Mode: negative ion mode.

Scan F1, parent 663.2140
57.0345; 10 C3H5O-
59.0138; 55 C2H3O2-
71.0138; 27 C3H3O2-
72.9931; 4 C2HO3-
73.0295; 3
75.0088; 14 C2H3O3-
83.0139; 6 C4H3O2-
85.0295; 26 C4H5O2-
87.0087; 10 C3H3O3-
89.0246; 7 C3H5O3-
95.0140; 7 C5H3O2-
99.0088; 9 C4H3O3-
99.0451; 8 C5H7O2-
101.0240; 7 C4H5O3-
113.0245; 35 C5H5O3-
125.0246; 9 C6H5O3-
175.0248; 3 C6H7O6-
249.0617; 17 C9H13O8-
267.0721; 79 C9H15O9-
309.0828; 21 C11H17O10-
351.0913; 4
663.2136; 100 precursor
Result: Composition C28H39O18-; not identified further. Estimated probability 1.00. CE 27.5.

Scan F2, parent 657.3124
59.0138; 7 C2H3O2-
61.9881; 4
69.0344; 4 C4H5O-
71.0138; 7 C3H3O2-
89.0243; 4
101.0245; 6 C4H5O3-
125.0244; 12 C6H5O3-
151.1125; 4
169.1233; 6
171.1028; 8
179.1078; 8
183.1386; 4
197.1182; 100
209.1182; 35
211.1339; 56
227.1288; 27
235.0816; 4
249.1492; 7
253.0932; 10 C9H17O8-
369.1346; 4 C11H27FO10P-
487.1410; 8
657.3120; 88 precursor
Result: Precursor ion composition C23H51FN4O14P-; no structure assigned. CE 27.5.

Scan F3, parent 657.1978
61.9883; 17
109.0295; 33 C6H5O2-
123.0452; 24 C7H7O2-
125.0245; 18 C6H5O3-
137.0243; 28 C7H5O3-
149.0242; 10 C8H5O3-
150.0688; 11 C9H10O2-•
151.0399; 12 C8H7O3-
161.0245; 35 C9H5O3-
161.0973; 14 C11H13O-
203.0718; 15 C12H11O3-
205.0529; 11
205.0868; 95 C12H13O3-
209.1178; 16 C12H17O3-
211.1339; 17 C12H19O3-
245.0815; 27 C14H13O4-
289.0717; 100 C15H13O6-
367.1183; 19 C21H19O6-
451.1027; 16
487.1398; 45 C28H23O8- (C8H10O4 lost)
495.3699; 19
505.1501; 25 C28H25O9- (C8H8O3 lost)
Result: Composition C36H33O12-; not identified further. Estimated probability 0.99. CE 27.5.

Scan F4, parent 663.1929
71.0137; 3
93.0345; 23 C6H5O-
111.0452; 3
119.0502; 14 C8H7O-
137.0243; 4
163.0402; 17 C9H7O3-
173.0455; 100 C7H9O5-
191.0563; 10 C7H11O6-
337.0927; 33 C16H17O8-
Result: Formula C31H36O16 ([M-H]-), rings plus double bonds: 14. No structure assigned. CE 27.5.

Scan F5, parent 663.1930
59.0139; 4 C2H3O2-
71.0139; 5 C3H3O2-
72.9931; 19 C2HO3-
113.0247; 5 C5H5O3-
119.0503; 100 C8H7O-
121.0297; 5 C7H5O2-
134.0378; 5
149.0244; 26 C8H5O3-
163.0402; 72 C9H7O3-
164.0479; 14 C9H8O3-•
175.0040; 4
190.0273; 10
193.0507; 5 C10H9O4-
205.0506; 12 C11H9O4-
208.0376; 9
209.0452; 6 C10H9O5-
223.0613; 22 C11H11O5-
439.1248; 10 C20H23O11-
457.1350; 69 C20H25O12-
458.1374; 5
487.1461; 5 C21H27O13- (C10H8O3 lost)
663.1916; 13 precursor
Result: C31H35O16-; most likely C31H36O16 as [M-H]-. No structure assigned. Estimated probability 1.00. CE 27.5.

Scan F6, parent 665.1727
71.0139; 7 C3H3O2-
75.0087; 22 C2H3O3-
85.0297; 6 C4H5O2-
87.0085; 7 C3H3O3-
93.0347; 23 C6H5O-
109.0294; 7 C6H5O2-
111.0451; 5 C6H7O2-
119.0503; 61 C8H7O-
129.0194; 4 C5H5O4-
135.0453; 48 C8H7O2-
149.0088; 5 C4H5O6-
161.0243; 4 C9H5O3-
163.0402; 100 C9H7O3-
165.0405; 88 C5H9O6-
173.0455; 76 C7H9O5-
179.0350; 46 C9H7O4-
191.0560; 43 C7H11O6-
255.1037; 10 C16H15O3-
311.0776; 33 C14H15O8-
343.0814; 5
353.0879; 54 C16H17O9-
665.1678; 5 precursor
Result: Composition C30H33O17-; not identified further. Estimated probability 0.97. CE 27.5.

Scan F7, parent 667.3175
58.0059; 4
59.0138; 96 C2H3O2-
71.0138; 68 C3H3O2-
72.9931; 6 C2HO3-
73.0295; 11 C3H5O2-
85.0295; 12 C4H5O2-
87.0088; 14 C3H3O3-
89.0244; 100 C3H5O3-
101.0244; 48 C4H5O3-
112.9882; 3
113.0245; 12 C5H5O3-
119.0353; 5 C4H7O4-
125.0244; 4
131.0350; 46 C5H7O4-
149.0455; 75 C5H9O5-
191.0560; 27 C7H11O6-
535.2740; 8
667.3187; 71 precursor
Result: C30H51O16-; most likely C30H52O16 as [M-H]-. No structure assigned. Estimated probability 0.95. CE 27.5.

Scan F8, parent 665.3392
57.0345; 5 C3H5O-
59.0138; 7 C2H3O2-
61.9883; 20
71.0137; 5 C3H3O2-
83.0503; 4 C5H7O-
89.0246; 4 C3H5O3-
97.0660; 13 C6H9O-
101.0244; 4 C4H5O3-
123.0818; 6 C8H11O-
125.0973; 87 C8H13O-
187.0975; 56 C9H15O4-
209.1183; 46 C12H17O3-
227.1293; 4
253.0924; 4
405.1776; 5 C18H29O10-
423.1872; 11 C18H31O11-
615.3046; 5 C30H47O13- (CH6O2 lost)
633.3127; 100 C30H49O14- (CH4O lost)
634.3151; 13
665.3435; 4 precursor
Result: Composition C31H53O15-; not identified further. Estimated probability 0.99. CE 27.5.

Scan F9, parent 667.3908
55.0187; 3 C3H3O-
57.0343; 2 C3H5O-
59.0138; 18 C2H3O2-
61.9883; 14
71.0138; 23 C3H3O2-
72.9930; 2 C2HO3-
73.0295; 9 C3H5O2-
83.0139; 6 C4H3O2-
85.0295; 13 C4H5O2-
87.0086; 3 C3H3O3-
89.0244; 5 C3H5O3-
95.0137; 2 C5H3O2-
99.0087; 5 C4H3O3-
101.0245; 21 C4H5O3-
111.0090; 6 C5H3O3-
113.0244; 10 C5H5O3-
119.0349; 2 C4H7O4-
125.0242; 2 C6H5O3-
159.0299; 2 C6H7O5-
161.0452; 2 C6H9O5-
505.3385; 14 C26H49O9- (C6H10O5 lost)
667.3910; 100 precursor
Result: Composition C32H59O14-; not identified further. Estimated probability 0.98. CE 27.5.

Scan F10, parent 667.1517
59.0138; 13 C2H3O2-
60.9931; 18 CHO3-
71.0138; 8 C3H3O2-
88.9880; 100 C2HO4-
89.0244; 9 C3H5O3-
101.0244; 5 C4H5O3-
131.0349; 5 C5H7O4-
149.0453; 5 C5H9O5-
293.0455; 24 C17H9O5-
413.0878; 9 C21H17O9-
577.1555; 26 C27H29O14- (C2H2O4 lost)
578.1605; 3
Result: Composition C29H31O18-; not identified further. Estimated probability 0.92. CE 27.5.

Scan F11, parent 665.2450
57.0345; 70 C3H5O-
59.0138; 27 C2H3O2-
61.9883; 14
71.0138; 20 C3H3O2-
72.9930; 8 C2HO3-
75.0087; 16 C2H3O3-
85.0295; 19 C4H5O2-
87.0088; 7 C3H3O3-
99.0090; 10 C4H3O3-
99.0452; 52 C5H7O2-
101.0245; 36 C4H5O3-
113.0246; 17 C5H5O3-
125.0971; 11 C8H13O-
161.0455; 75 C6H9O5-
201.1132; 63 C10H17O4-
249.0621; 13 C9H13O8-
327.1240; 7 C19H19O5-
341.1406; 7 C20H21O5-
451.1821; 45 C19H31O12-
491.1905; 16
503.1920; 100 C26H31O10- (C6H10O5 lost)
504.1965; 13
Result: Composition C32H41O15-; not identified further. Estimated probability 0.96. CE 27.5.

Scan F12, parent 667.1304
57.0345; 11 C3H5O-
60.9930; 21 CHO3-
88.9881; 100 C2HO4-
109.0295; 20 C6H5O2-
123.0449; 9 C7H7O2-
125.0245; 90 C6H5O3-
135.0450; 8 C8H7O2-
137.0245; 19 C7H5O3-
151.0404; 11 C8H7O3-
161.0243; 32 C9H5O3-
175.0401; 10 C10H7O3-
187.0397; 8 C11H7O3-
203.0712; 9 C12H11O3-
205.0503; 9 C11H9O4-
245.0818; 18 C14H13O4-
255.0305; 10
287.0573; 12 C15H11O6-
289.0719; 71 C15H13O6-
407.0776; 81 C22H15O8-
425.0878; 70 C22H17O9-
451.1030; 25 C24H19O9-
577.1370; 31 C30H25O12- (C2H2O4 lost)
Result: C32H27O16-; most likely C31H26O14 as [M+HCOO]-. No structure assigned. Estimated probability 0.84. CE 27.5.
Ranked candidates for C31H26O14 [M+HCOO]-: 0.12 O=C(O)OC1Cc2c(O)cc(O)c(C3c4c(O)cc(O)cc4OC(c4ccc(O)c(O)c4)C3O)c2OC1c1ccc(O)c(O)c1 (in silico); 0.88 none of these

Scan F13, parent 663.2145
57.0345; 7 C3H5O-
59.0138; 43 C2H3O2-
71.0138; 17 C3H3O2-
75.0088; 10 C2H3O3-
83.0139; 5 C4H3O2-
85.0295; 18 C4H5O2-
87.0088; 7 C3H3O3-
89.0244; 6 C3H5O3-
95.0139; 4
99.0087; 7 C4H3O3-
99.0452; 6 C5H7O2-
101.0244; 4
113.0245; 28 C5H5O3-
125.0246; 7 C6H5O3-
249.0616; 12 C9H13O8-
267.0721; 100 C9H15O9-
268.0757; 3
309.0824; 14 C11H17O10-
351.0937; 6 C13H19O11-
663.2141; 52 precursor
Result: Composition C28H39O18-; not identified further. Estimated probability 1.00. CE 27.5.

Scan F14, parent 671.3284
59.0138; 8 C2H3O2-
61.9883; 18
71.0138; 7 C3H3O2-
89.0242; 4 C3H5O3-
99.0091; 5 C4H3O3-
101.0244; 6 C4H5O3-
163.1128; 6 C11H15O-
165.1286; 7 C11H17O-
181.1233; 11 C11H17O2-
183.1389; 61 C11H19O2-
197.1183; 23 C11H17O3-
207.1026; 28 C12H15O3-
209.1180; 10 C12H17O3-
211.1339; 23 C12H19O3-
225.1132; 49 C12H17O4-
227.1285; 8 C12H19O4-
241.1449; 8 C13H21O4-
253.0932; 5 C9H17O8-
461.2025; 9 C21H33O11-
463.2176; 4
627.3383; 4 C32H51O12- (CO2 lost)
671.3278; 100 precursor
Result: Precursor ion composition C33H51O14-; no structure assigned. CE 27.5.

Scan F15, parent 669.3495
59.0138; 5 C2H3O2-
71.0138; 3
83.0503; 4 C5H7O-
163.1130; 4
195.1389; 7 C12H19O2-
205.1232; 6 C13H17O2-
209.1182; 100 C12H17O3-
210.1217; 5
223.1339; 71 C13H19O3-
224.1375; 4
227.1288; 15 C12H19O4-
235.0825; 3
253.0929; 10 C9H17O8-
459.2236; 5 C22H35O10-
Result: Ion formula probably C34H53O13-. Estimated probability 0.56. CE 27.5.

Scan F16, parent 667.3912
55.0187; 2 C3H3O-
57.0344; 2 C3H5O-
58.0058; 2
59.0138; 35 C2H3O2-
61.9883; 35
71.0138; 33 C3H3O2-
72.9930; 3 C2HO3-
73.0296; 7 C3H5O2-
83.0138; 5 C4H3O2-
85.0295; 15 C4H5O2-
87.0089; 3 C3H3O3-
89.0245; 18 C3H5O3-
95.0139; 3 C5H3O2-
99.0090; 4 C4H3O3-
101.0245; 25 C4H5O3-
111.0087; 3 C5H3O3-
113.0245; 13 C5H5O3-
119.0352; 6 C4H7O4-
159.0294; 2 C6H7O5-
487.3267; 4
505.3374; 15
667.3908; 100 precursor
Result: Composition C32H59O14-; not identified further. Estimated probability 0.98. CE 27.5.

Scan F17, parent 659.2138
61.9883; 19
83.0138; 9 C4H3O2-
97.0295; 10 C5H5O2-
109.0296; 36 C6H5O2-
123.0452; 23 C7H7O2-
125.0246; 15 C6H5O3-
137.0244; 19 C7H5O3-
139.0402; 8 C7H7O3-
151.0402; 11 C8H7O3-
161.0608; 8 C10H9O2-
185.1182; 9 C10H17O3-
195.1026; 8 C11H15O3-
203.0713; 15 C12H11O3-
205.0503; 14 C11H9O4-
209.1182; 17 C12H17O3-
217.0869; 11 C13H13O3-
227.1287; 8 C12H19O4-
245.0816; 18 C14H13O4-
289.0717; 100 C15H13O6-
290.0732; 7
369.1340; 96 C21H21O6-
370.1367; 9
Result: Composition C36H35O12-; not identified further. Estimated probability 0.95. CE 27.5.

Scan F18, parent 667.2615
59.0138; 22 C2H3O2-
71.0139; 17 C3H3O2-
73.0295; 3 C3H5O2-
83.0142; 3 C4H3O2-
85.0296; 8 C4H5O2-
89.0245; 7 C3H5O3-
101.0244; 9 C4H5O3-
109.0296; 7 C6H5O2-
113.0247; 5 C5H5O3-
159.0450; 4 C10H7O2-
173.0607; 3 C11H9O2-
187.0761; 3 C12H11O2-
241.0510; 5 C14H9O4-
295.0984; 5 C18H15O4-
313.1091; 5 C18H17O5-
341.1392; 3 C20H21O5-
344.1262; 11 C19H20O6-•
345.1340; 4 C19H21O6-
359.1504; 19 C20H23O6-
505.2079; 40 C26H33O10- (C6H10O5 lost)
506.2118; 5
667.2608; 100 precursor
Result: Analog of Isolariciresinol 9'-O-glucoside (COc1cc(C2c3cc(O)c(OC)cc3CC(CO)C2COC2OC(CO)C(O)C(O)C2O)ccc1O); mass difference +146.0579, +C6H10O4. (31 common, 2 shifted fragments) Ion C32H43O15-, neutral C32H44O15. The scaffold is a hypothesis. CE 27.5.

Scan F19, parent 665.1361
59.0138; 6 C2H3O2-
72.9931; 4 C2HO3-
87.0087; 12 C3H3O3-
134.0376; 6
135.0452; 79 C8H7O2-
149.0091; 92 C4H5O6-
173.0456; 3
179.0349; 100 C9H7O4-
191.0564; 13 C7H11O6-
311.0406; 12 C13H11O9-
323.1339; 3
353.0876; 8 C16H17O9-
Result: Ion formula probably C29H29O18-. Estimated probability 0.88. CE 27.5.

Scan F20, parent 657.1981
61.9883; 24
83.0139; 7 C4H3O2-
109.0296; 26 C6H5O2-
123.0453; 22 C7H7O2-
125.0245; 18 C6H5O3-
137.0244; 27 C7H5O3-
151.0402; 13 C8H7O3-
161.0244; 36 C9H5O3-
161.0972; 14 C11H13O-
163.0766; 9 C10H11O2-
203.0715; 15 C12H11O3-
205.0507; 11 C11H9O4-
205.0869; 56 C12H13O3-
245.0818; 20 C14H13O4-
289.0718; 100 C15H13O6-
353.1030; 10 C20H17O6-
367.1180; 16
451.1029; 20 C24H19O9-
487.1399; 56 C28H23O8- (C8H10O4 lost)
495.3702; 16
505.1508; 23 C28H25O9- (C8H8O3 lost)
657.1986; 12 precursor
Result: Composition C36H33O12-; not identified further. Estimated probability 0.99. CE 27.5.

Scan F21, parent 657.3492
59.0138; 4
71.0138; 4
83.0502; 4 C5H7O-
101.0244; 3
163.1129; 3
183.1389; 7 C11H19O2-
209.1182; 95 C12H17O3-
210.1217; 5
211.1338; 100 C12H19O3-
212.1375; 4
227.1288; 16 C12H19O4-
253.0928; 9 C9H17O8-
447.2238; 3
Result: Ion formula probably C33H53O13-. Estimated probability 0.83. CE 27.5.

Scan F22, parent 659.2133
61.9883; 6
83.0139; 7 C4H3O2-
97.0295; 8 C5H5O2-
109.0295; 26 C6H5O2-
123.0452; 22 C7H7O2-
125.0244; 15 C6H5O3-
137.0245; 19 C7H5O3-
149.0244; 8 C8H5O3-
151.0400; 11 C8H7O3-
161.0605; 7 C10H9O2-
185.1186; 5 C10H17O3-
187.0397; 7 C11H7O3-
195.1027; 6 C11H15O3-
203.0713; 15 C12H11O3-
205.0506; 15 C11H9O4-
209.1184; 8 C12H17O3-
217.0867; 11 C13H13O3-
245.0817; 18 C14H13O4-
289.0717; 91 C15H13O6-
369.1340; 100 C21H21O6-
370.1380; 7
496.3726; 8
Result: Composition C36H35O12-; not identified further. Estimated probability 0.95. CE 27.5.

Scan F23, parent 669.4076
55.0187; 2 C3H3O-
59.0138; 20 C2H3O2-
61.9883; 7
70.0223; 2
71.0139; 24 C3H3O2-
72.9932; 2 C2HO3-
73.0296; 9 C3H5O2-
83.0139; 5 C4H3O2-
85.0295; 13 C4H5O2-
87.0088; 3 C3H3O3-
89.0245; 6 C3H5O3-
95.0139; 3 C5H3O2-
99.0091; 3 C4H3O3-
101.0246; 19 C4H5O3-
111.0089; 3 C5H3O3-
113.0247; 9 C5H5O3-
119.0349; 3 C4H7O4-
159.0296; 2 C6H7O5-
161.0457; 2 C6H9O5-
345.3009; 2 C20H41O4-
507.3542; 11 C26H51O9- (C6H10O5 lost)
669.4072; 100 precursor
Result: Composition C32H61O14-; not identified further. Estimated probability 0.97. CE 27.5.

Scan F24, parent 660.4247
78.9591; 11 O3P-
140.0116; 4
155.1440; 5 C10H19O-
201.1496; 100 C11H21O3-
202.1527; 4
279.2327; 27 C18H31O2-
476.2770; 4
660.4236; 20 precursor
Result: C34H63NO9P-; most likely C34H64NO9P as [M-H]-. No structure assigned. Class: Glycerophospholipids. Estimated probability 0.94. CE 27.5.

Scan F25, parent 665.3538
59.0138; 4
167.1077; 3
179.1441; 3
195.1390; 10 C12H19O2-
205.1232; 10 C13H17O2-
223.1338; 100 C13H19O3-
224.1371; 5
253.0927; 6 C9H17O8-
459.2234; 11 C22H35O10-
Result: Ion formula probably C35H53O12-. Estimated probability 0.51. CE 27.5.

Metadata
Source given for the study: Tamarindus indica
Instrument: Q Exactive
Title: Reference metabolome of Tamarindus indica, several tissues, redundant spectra removed
